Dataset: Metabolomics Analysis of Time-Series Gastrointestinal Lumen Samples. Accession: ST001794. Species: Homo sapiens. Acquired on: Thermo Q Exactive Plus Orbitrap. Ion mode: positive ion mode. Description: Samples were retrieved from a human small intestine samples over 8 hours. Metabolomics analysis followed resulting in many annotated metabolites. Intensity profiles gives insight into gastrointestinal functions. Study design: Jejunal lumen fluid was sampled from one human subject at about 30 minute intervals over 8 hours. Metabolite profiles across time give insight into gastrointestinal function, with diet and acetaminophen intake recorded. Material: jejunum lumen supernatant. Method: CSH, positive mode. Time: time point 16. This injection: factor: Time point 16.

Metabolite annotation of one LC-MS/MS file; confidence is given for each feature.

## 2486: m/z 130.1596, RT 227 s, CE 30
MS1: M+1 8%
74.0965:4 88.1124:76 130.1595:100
Composition C8H20N+; not identified further. Class: Organonitrogen compounds. Confidence 1.00.
Assigned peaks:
130.1595: C8H20N+ precursor
88.1124: C5H14N+ loss of C3H6
74.0965: C4H12N+ loss of C4H8

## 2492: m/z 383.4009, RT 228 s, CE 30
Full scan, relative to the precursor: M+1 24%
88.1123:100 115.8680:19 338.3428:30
Composition C24H51N2O+; not identified further. Confidence 0.94.
Assigned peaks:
338.3428: C22H44NO+ loss of C2H7N
88.1123: C5H14N+

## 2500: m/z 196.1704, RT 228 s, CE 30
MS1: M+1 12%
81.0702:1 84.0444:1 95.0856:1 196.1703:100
Composition C12H22NO+; not identified further. Confidence 1.00.
Assigned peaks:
196.1703: C12H22NO+ precursor
95.0856: C7H11+
84.0444: C4H6NO+
81.0702: C6H9+

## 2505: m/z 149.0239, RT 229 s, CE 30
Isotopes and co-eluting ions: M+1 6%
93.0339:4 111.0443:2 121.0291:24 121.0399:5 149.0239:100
Composition C8H5O3+; not identified further. May be an in-source fragment. Confidence 1.00.
Assigned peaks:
149.0239: C8H5O3+ precursor
121.0291: C7H5O2+ loss of CO
93.0339: C6H5O+ loss of C2O2

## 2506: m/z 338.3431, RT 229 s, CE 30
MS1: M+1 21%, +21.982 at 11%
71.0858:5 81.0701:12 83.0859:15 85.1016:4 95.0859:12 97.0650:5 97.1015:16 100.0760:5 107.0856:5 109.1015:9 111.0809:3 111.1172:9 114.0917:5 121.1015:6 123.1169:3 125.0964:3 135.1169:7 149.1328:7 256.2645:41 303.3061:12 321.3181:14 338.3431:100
Composition C22H44NO+; not identified further. May be an in-source fragment. Confidence 1.00.
Assigned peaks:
338.3431: C22H44NO+ precursor
303.3061: C22H39+ loss of H2O + NH3
256.2645: C16H34NO+ loss of C6H10
149.1328: C11H17+
135.1169: C10H15+
125.0964: C8H13O+
123.1169: C9H15+
121.1015: C9H13+
114.0917: C6H12NO+
111.1172: C8H15+
111.0809: C7H11O+
109.1015: C8H13+
107.0856: C8H11+
100.0760: C5H10NO+
97.1015: C7H13+
97.0650: C6H9O+
95.0859: C7H11+
85.1016: C6H13+
83.0859: C6H11+
81.0701: C6H9+
71.0858: C5H11+

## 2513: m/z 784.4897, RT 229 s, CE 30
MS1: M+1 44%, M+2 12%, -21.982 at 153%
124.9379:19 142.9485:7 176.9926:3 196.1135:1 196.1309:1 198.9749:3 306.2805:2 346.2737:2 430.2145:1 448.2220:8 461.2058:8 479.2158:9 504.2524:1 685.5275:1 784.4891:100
Not annotated.

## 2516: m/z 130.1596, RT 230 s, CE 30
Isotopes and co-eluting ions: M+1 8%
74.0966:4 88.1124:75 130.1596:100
Composition C8H20N+; not identified further. Class: Organonitrogen compounds. Confidence 1.00.
Assigned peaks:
130.1596: C8H20N+ precursor
88.1124: C5H14N+ loss of C3H6
74.0966: C4H12N+ loss of C4H8

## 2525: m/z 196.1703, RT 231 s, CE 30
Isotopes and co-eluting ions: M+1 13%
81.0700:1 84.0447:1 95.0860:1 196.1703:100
Composition C12H22NO+; not identified further. Confidence 1.00.
Assigned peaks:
196.1703: C12H22NO+ precursor
95.0860: C7H11+
84.0447: C4H6NO+
81.0700: C6H9+

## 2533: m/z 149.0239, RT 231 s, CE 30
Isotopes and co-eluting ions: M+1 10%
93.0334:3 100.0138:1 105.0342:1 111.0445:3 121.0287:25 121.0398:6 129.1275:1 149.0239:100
Composition C8H5O3+; not identified further. May be an in-source fragment. Confidence 1.00.
Assigned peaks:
149.0239: C8H5O3+ precursor
121.0287: C7H5O2+ loss of CO
93.0334: C6H5O+ loss of C2O2

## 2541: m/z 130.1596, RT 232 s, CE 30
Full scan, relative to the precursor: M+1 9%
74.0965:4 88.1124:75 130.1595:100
Composition C8H20N+; not identified further. Class: Organonitrogen compounds. Confidence 1.00.
Assigned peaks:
130.1595: C8H20N+ precursor
88.1124: C5H14N+ loss of C3H6
74.0965: C4H12N+ loss of C4H8

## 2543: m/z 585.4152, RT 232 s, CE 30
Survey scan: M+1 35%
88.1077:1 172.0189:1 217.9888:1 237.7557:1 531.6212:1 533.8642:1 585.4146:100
Not annotated.

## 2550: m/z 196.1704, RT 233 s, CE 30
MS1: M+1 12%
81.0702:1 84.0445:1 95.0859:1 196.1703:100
Composition C12H22NO+; not identified further. Confidence 1.00.
Assigned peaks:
196.1703: C12H22NO+ precursor
95.0859: C7H11+
84.0445: C4H6NO+
81.0702: C6H9+

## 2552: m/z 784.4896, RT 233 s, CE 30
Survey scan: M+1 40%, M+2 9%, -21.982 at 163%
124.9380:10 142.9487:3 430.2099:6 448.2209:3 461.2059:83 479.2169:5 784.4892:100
No confident match or formula.

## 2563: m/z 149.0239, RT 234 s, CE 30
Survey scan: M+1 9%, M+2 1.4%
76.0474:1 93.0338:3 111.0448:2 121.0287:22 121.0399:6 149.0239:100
Composition C8H5O3+; not identified further. May be an in-source fragment. Confidence 1.00.
Assigned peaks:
149.0239: C8H5O3+ precursor
121.0287: C7H5O2+ loss of CO
93.0338: C6H5O+ loss of C2O2

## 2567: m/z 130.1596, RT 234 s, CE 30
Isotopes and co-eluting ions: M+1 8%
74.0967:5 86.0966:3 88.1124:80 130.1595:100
Composition C8H20N+; not identified further. Class: Organonitrogen compounds. Confidence 1.00.
Assigned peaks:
130.1595: C8H20N+ precursor
88.1124: C5H14N+ loss of C3H6
74.0967: C4H12N+ loss of C4H8

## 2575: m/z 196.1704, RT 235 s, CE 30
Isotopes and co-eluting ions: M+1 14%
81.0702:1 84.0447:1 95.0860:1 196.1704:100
Composition C12H22NO+; not identified further. Confidence 1.00.
Assigned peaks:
196.1704: C12H22NO+ precursor
95.0860: C7H11+
84.0447: C4H6NO+
81.0702: C6H9+

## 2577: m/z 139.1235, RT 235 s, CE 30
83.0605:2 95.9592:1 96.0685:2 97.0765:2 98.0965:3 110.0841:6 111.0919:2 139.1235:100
Composition C8H15N2+; not identified further. Confidence 0.99.
Assigned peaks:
139.1235: C8H15N2+ precursor
111.0919: C6H11N2+ loss of C2H4
98.0965: C6H12N+ loss of C2H3N
97.0765: C5H9N2+ loss of C3H6
83.0605: C4H7N2+ loss of C4H8

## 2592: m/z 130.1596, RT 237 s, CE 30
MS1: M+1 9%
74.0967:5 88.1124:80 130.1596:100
Composition C8H20N+; not identified further. Class: Organonitrogen compounds. Confidence 1.00.
Assigned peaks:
130.1596: C8H20N+ precursor
88.1124: C5H14N+ loss of C3H6
74.0967: C4H12N+ loss of C4H8

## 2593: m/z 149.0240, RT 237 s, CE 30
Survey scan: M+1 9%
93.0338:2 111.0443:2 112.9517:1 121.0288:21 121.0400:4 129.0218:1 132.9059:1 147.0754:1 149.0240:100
Composition C8H5O3+; not identified further. May be an in-source fragment. Confidence 1.00.
Assigned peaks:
149.0240: C8H5O3+ precursor
121.0288: C7H5O2+ loss of CO
93.0338: C6H5O+ loss of C2O2

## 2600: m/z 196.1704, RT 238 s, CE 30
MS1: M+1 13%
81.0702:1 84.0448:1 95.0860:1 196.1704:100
Composition C12H22NO+; not identified further. Confidence 1.00.
Assigned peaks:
196.1704: C12H22NO+ precursor
95.0860: C7H11+
84.0448: C4H6NO+
81.0702: C6H9+

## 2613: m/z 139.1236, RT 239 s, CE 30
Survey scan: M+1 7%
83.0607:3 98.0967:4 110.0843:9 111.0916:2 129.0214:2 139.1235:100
Composition C8H15N2+; not identified further. Confidence 0.99.
Assigned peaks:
139.1235: C8H15N2+ precursor
111.0916: C6H11N2+ loss of C2H4
98.0967: C6H12N+ loss of C2H3N
83.0607: C4H7N2+ loss of C4H8

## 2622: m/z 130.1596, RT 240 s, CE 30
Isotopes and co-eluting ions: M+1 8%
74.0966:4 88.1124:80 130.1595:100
Composition C8H20N+; not identified further. Class: Organonitrogen compounds. Confidence 1.00.
Assigned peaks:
130.1595: C8H20N+ precursor
88.1124: C5H14N+ loss of C3H6
74.0966: C4H12N+ loss of C4H8

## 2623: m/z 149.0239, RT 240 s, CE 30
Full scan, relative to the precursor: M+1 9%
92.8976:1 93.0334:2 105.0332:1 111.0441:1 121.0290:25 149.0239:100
Composition C8H5O3+; not identified further. May be an in-source fragment. Confidence 1.00.
Assigned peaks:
149.0239: C8H5O3+ precursor
121.0290: C7H5O2+ loss of CO
105.0332: C7H5O+ loss of CO2
93.0334: C6H5O+ loss of C2O2

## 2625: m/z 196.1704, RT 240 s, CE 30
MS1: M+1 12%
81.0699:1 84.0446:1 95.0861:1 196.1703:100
Composition C12H22NO+; not identified further. Confidence 1.00.
Assigned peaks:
196.1703: C12H22NO+ precursor
95.0861: C7H11+
84.0446: C4H6NO+
81.0699: C6H9+

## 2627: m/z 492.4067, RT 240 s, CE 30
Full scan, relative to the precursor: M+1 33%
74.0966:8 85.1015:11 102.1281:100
Tentative composition C30H54NO4+. Confidence 0.56.
Assigned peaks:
102.1281: C6H16N+
85.1015: C6H13+
74.0966: C4H12N+
